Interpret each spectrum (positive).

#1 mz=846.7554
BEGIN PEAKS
1. 261.226 = 2
2. 523.462 = 3
3. 547.471 = 3 [C35H63O4+]
4. 549.484 = 8
5. 551.502 = 11 [C35H67O4+]
6. 573.482 = 31
7. 575.500 = 12 [C37H67O4+]
8. 601.510 = 3
9. 829.723 = 6 [C53H97O6+ loss of NH3]
10. 846.751 = 100 [precursor]
END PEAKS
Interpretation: triacylglycerol; TG 50:3; C53H96O6; [M+NH4]+. Retention 10.2 min.

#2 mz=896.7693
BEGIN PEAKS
1. 293.227 = 3 [C22H29+]
2. 311.237 = 6 [C22H31O+]
3. 313.274 = 4 [C19H37O3+]
4. 551.502 = 69 [C35H67O4+]
5. 623.502 = 35 [C41H67O4+]
6. 877.725 = 3
7. 879.742 = 12 [C57H99O6+ loss of NH3]
8. 896.767 = 100 [precursor]
END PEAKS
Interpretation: triacylglycerol; TG 54:6; C57H98O6; [M+NH4]+. Retention 10.2 min.

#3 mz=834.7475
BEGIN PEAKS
1. 184.073 = 42
2. 535.472 = 11 [C34H63O4+]
3. 537.488 = 5 [C34H65O4+]
4. 549.490 = 9 [C35H65O4+]
5. 561.490 = 13 [C36H65O4+]
6. 563.503 = 26 [C36H67O4+]
7. 575.503 = 9 [C37H67O4+]
8. 577.519 = 6 [C37H69O4+]
9. 817.805 = 4
10. 834.756 = 100 [precursor]
END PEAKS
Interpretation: [M+NH4]+ of TG 49:2, C52H96O6 (rule-based lipid annotation). Retention 10.2 min.

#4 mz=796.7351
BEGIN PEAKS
1. 495.441 = 5 [C31H59O4+]
2. 523.472 = 74 [C33H63O4+]
3. 551.503 = 39 [C35H67O4+]
4. 796.740 = 100 [precursor]
END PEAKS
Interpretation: Level 3: TG 46:0 | C49H94O6 | [M+NH4]+. Retention 10.3 min.

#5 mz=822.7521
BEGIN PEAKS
1. 523.472 = 23 [C33H63O4+]
2. 549.487 = 47 [C35H65O4+]
3. 551.503 = 32 [C35H67O4+]
4. 577.519 = 12 [C37H69O4+]
5. 796.741 = 15 [C49H98NO6+ loss of C2H2]
6. 822.753 = 100 [precursor]
END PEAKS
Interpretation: The ion is C51H100NO6+. Likely class: Glycerolipids. Estimated probability 1.00. Retention 10.3 min.

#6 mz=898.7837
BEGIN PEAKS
1. 313.267 = 2
2. 549.486 = 2 [C35H65O4+]
3. 551.502 = 10 [C35H67O4+]
4. 577.518 = 16 [C37H69O4+]
5. 599.502 = 4 [C39H67O4+]
6. 625.517 = 15 [C41H69O4+]
7. 822.752 = 5 [C51H100NO6+ loss of C6H4]
8. 837.767 = 2 [C56H101O4+ loss of CH3NO2]
9. 881.758 = 9 [C57H101O6+ loss of NH3]
10. 898.784 = 100 [precursor]
END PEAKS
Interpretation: The ion is C57H104NO6+. Estimated probability 1.00. Retention 10.3 min.

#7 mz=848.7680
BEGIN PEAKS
1. 549.487 = 10 [C35H65O4+]
2. 551.503 = 23 [C35H67O4+]
3. 575.502 = 47 [C37H67O4+]
4. 577.518 = 10 [C37H69O4+]
5. 827.711 = 13
6. 848.768 = 100 [precursor]
END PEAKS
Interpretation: Lipid: TG 50:2 (C53H98O6, [M+NH4]+). Only the total of carbons and double bonds is known. Retention 10.3 min.

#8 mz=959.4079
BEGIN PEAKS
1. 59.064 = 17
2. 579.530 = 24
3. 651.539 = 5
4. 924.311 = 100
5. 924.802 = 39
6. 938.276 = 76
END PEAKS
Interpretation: Unassigned. Retention 10.4 min.

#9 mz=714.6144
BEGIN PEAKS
1. 135.119 = 5
2. 161.133 = 4 [C12H17+]
3. 239.235 = 5
4. 369.352 = 76 [C27H45+]
5. 551.502 = 100
6. 551.624 = 7
7. 714.620 = 23 [precursor]
END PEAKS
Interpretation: cholesteryl ester; CE 22:6; C49H76O2; [M+NH4]+. Retention 10.5 min.

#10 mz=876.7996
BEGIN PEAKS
1. 551.503 = 3 [C35H67O4+]
2. 575.503 = 13 [C37H67O4+]
3. 577.518 = 40 [C37H69O4+]
4. 579.534 = 12 [C37H71O4+]
5. 603.534 = 31 [C39H71O4+]
6. 605.548 = 2 [C39H73O4+]
7. 855.733 = 2
8. 859.773 = 2 [C55H103O6+ loss of NH3]
9. 871.711 = 2
10. 876.799 = 100 [precursor]
END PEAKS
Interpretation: [M+NH4]+ of TG 52:2, C55H102O6 (rule-based lipid annotation). Retention 10.6 min.

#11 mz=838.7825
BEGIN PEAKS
1. 369.351 = 51 [C27H45+]
2. 385.273 = 4
3. 537.489 = 7 [C34H65O4+]
4. 551.503 = 45 [C35H67O4+]
5. 565.515 = 21
6. 579.532 = 24 [C37H71O4+]
7. 690.616 = 10
8. 776.553 = 12
9. 776.804 = 2
10. 838.784 = 100 [precursor]
END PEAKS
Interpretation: [M+NH4]+ of TG 49:0, C52H100O6 (rule-based lipid annotation). Retention 10.6 min.

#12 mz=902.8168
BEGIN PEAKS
1. 577.519 = 2 [C37H69O4+]
2. 579.533 = 5 [C37H71O4+]
3. 601.518 = 11 [C39H69O4+]
4. 603.533 = 38 [C39H71O4+]
5. 605.547 = 6 [C39H73O4+]
6. 629.549 = 7 [C41H73O4+]
7. 881.753 = 5
8. 882.761 = 20
9. 885.789 = 4 [C57H105O6+ loss of NH3]
10. 902.815 = 100 [precursor]
END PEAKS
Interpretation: [M+NH4]+ of TG 54:3, C57H104O6 (rule-based lipid annotation). Only the total of carbons and double bonds is known. Retention 10.6 min.

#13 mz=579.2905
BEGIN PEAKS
1. 149.024 = 15 [C8H5O3+]
2. 301.142 = 100 [C16H22NaO4+]
3. 579.291 = 12 [precursor]
END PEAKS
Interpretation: The ion is C32H44NaO8+. Likely class: Benzene and substituted derivatives. Estimated probability 0.98. Retention 10.7 min.

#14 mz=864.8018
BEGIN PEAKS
1. 301.141 = 66
2. 413.265 = 100
3. 579.294 = 9
4. 579.536 = 21 [C37H71O4+]
5. 591.537 = 5 [C38H71O4+]
6. 691.419 = 25
7. 864.794 = 39 [precursor]
END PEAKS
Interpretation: [M+NH4]+ of TG 51:1, C54H102O6 (rule-based lipid annotation). Sum composition; the individual chains are not resolved. Retention 10.7 min.

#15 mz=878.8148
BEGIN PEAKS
1. 551.506 = 9 [C35H67O4+]
2. 577.519 = 53 [C37H69O4+]
3. 579.535 = 60 [C37H71O4+]
4. 605.550 = 50 [C39H73O4+]
5. 852.807 = 3 [C53H106NO6+ loss of C2H2]
6. 878.817 = 100 [precursor]
END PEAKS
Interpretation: [M+NH4]+ of TG 52:1, C55H104O6 (rule-based lipid annotation). Retention 10.7 min.

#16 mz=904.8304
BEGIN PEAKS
1. 577.516 = 6 [C37H69O4+]
2. 579.533 = 6 [C37H71O4+]
3. 603.533 = 26 [C39H71O4+]
4. 605.549 = 29 [C39H73O4+]
5. 607.563 = 4 [C39H75O4+]
6. 631.562 = 10
7. 883.767 = 5
8. 893.821 = 3
9. 899.742 = 10
10. 904.831 = 100 [precursor]
END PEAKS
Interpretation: triacylglycerol; TG 54:2; C57H106O6; [M+NH4]+. Sum composition; the individual chains are not resolved. Retention 10.8 min.

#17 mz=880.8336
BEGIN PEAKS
1. 579.534 = 72 [C37H71O4+]
2. 593.550 = 13 [C38H73O4+]
3. 607.566 = 29 [C39H75O4+]
4. 880.831 = 100 [precursor]
END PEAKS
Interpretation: Level 3: TG 52:0 | C55H106O6 | [M+NH4]+. Sum composition; the individual chains are not resolved. Retention 10.9 min.

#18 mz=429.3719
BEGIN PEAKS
1. 149.096 = 2 [C10H13O+]
2. 163.111 = 4 [C11H15O+]
3. 165.091 = 19 [C10H13O2+]
4. 177.091 = 2 [C11H13O2+]
5. 191.106 = 2 [C12H15O2+]
6. 205.122 = 3 [C13H17O2+]
7. 219.138 = 2 [C14H19O2+]
8. 401.341 = 2 [C27H45O2+ loss of C2H4]
9. 411.361 = 2 [C29H47O+ loss of H2O]
10. 429.372 = 100 [precursor]
END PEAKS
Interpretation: The ion is C29H49O2+. Likely class: Prenol lipids. Estimated probability 0.99. Retention 11.3 min.

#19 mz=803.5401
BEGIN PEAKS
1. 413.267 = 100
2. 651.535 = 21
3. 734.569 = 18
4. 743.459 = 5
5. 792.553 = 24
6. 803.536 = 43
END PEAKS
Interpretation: The ion is C48H76NaO8+. Estimated probability 0.94. Retention 12.1 min.

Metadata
Organism: Mus musculus
Sample: genotype: ABCA1/ABCG1 double knockout, RPE specific (Tyrosinase Cre); material: retinal tissue; method: QTOF positive mode; time: 1 year old; sex: male
Study: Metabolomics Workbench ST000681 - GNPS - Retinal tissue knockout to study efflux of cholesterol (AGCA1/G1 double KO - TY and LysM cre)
